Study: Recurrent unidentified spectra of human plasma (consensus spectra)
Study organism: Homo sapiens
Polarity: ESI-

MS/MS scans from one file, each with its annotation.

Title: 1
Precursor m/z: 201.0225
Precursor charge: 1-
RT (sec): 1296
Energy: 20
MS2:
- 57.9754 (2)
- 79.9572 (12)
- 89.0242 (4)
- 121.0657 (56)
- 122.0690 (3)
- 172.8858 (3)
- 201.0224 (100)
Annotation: Ion C8H9O4S-; neutral C8H10O4S, RDBE 4; structure open.
Assigned peaks: m/z 89.0242 C3H5O3-; m/z 121.0657 C8H9O- loss of SO3; m/z 201.0224 C8H9O4S- (precursor)

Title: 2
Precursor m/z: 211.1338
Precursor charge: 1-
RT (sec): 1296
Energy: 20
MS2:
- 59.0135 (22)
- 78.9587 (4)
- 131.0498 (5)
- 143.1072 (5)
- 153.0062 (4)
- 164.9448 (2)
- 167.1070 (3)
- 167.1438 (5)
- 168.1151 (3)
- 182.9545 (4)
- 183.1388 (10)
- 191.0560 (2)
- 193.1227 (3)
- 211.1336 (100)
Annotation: The ion is C12H19O3-.
Assigned peaks: m/z 59.0135 C2H3O2-; m/z 131.0498 C9H7O- loss of C3H12O2; m/z 143.1072 C8H15O2- loss of C4H4O; m/z 167.1070 C10H15O2- loss of C2H4O; m/z 167.1438 C11H19O- loss of CO2; m/z 183.1388 C11H19O2- loss of CO; m/z 193.1227 C12H17O2- loss of H2O; m/z 211.1336 C12H19O3- (precursor)

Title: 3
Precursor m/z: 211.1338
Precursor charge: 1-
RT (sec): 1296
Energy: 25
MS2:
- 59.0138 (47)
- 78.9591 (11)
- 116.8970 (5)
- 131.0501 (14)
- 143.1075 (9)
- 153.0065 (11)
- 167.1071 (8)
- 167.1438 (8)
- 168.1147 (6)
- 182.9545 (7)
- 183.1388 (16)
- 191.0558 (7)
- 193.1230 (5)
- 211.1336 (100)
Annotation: The ion is C12H19O3-.
Assigned peaks: m/z 59.0138 C2H3O2-; m/z 131.0501 C9H7O- loss of C3H12O2; m/z 143.1075 C8H15O2- loss of C4H4O; m/z 167.1071 C10H15O2- loss of C2H4O; m/z 167.1438 C11H19O- loss of CO2; m/z 183.1388 C11H19O2- loss of CO; m/z 193.1230 C12H17O2- loss of H2O; m/z 211.1336 C12H19O3- (precursor)

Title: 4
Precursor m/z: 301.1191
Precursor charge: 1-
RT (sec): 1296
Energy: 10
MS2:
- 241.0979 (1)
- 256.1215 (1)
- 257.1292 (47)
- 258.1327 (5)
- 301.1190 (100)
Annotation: The ion is C16H17N2O4-.
Assigned peaks: m/z 257.1292 C15H17N2O2- loss of CO2; m/z 301.1190 C16H17N2O4- (precursor)

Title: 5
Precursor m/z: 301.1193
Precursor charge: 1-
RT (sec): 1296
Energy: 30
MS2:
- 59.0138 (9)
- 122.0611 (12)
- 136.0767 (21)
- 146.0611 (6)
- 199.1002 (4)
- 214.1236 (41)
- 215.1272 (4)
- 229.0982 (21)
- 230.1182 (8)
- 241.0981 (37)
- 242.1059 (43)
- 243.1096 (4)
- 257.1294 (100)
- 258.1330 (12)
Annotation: The ion is C16H17N2O4-.
Assigned peaks: m/z 59.0138 C2H3O2-; m/z 122.0611 C7H8NO-; m/z 136.0767 C8H10NO-; m/z 146.0611 C9H8NO-; m/z 214.1236 C14H16NO- loss of C2HNO3; m/z 229.0982 C13H13N2O2- loss of C3H4O2; m/z 230.1182 C14H16NO2- loss of C2HNO2; m/z 241.0981 C14H13N2O2- loss of C2H4O2; m/z 242.1059 C14H14N2O2-•; m/z 257.1294 C15H17N2O2- loss of CO2
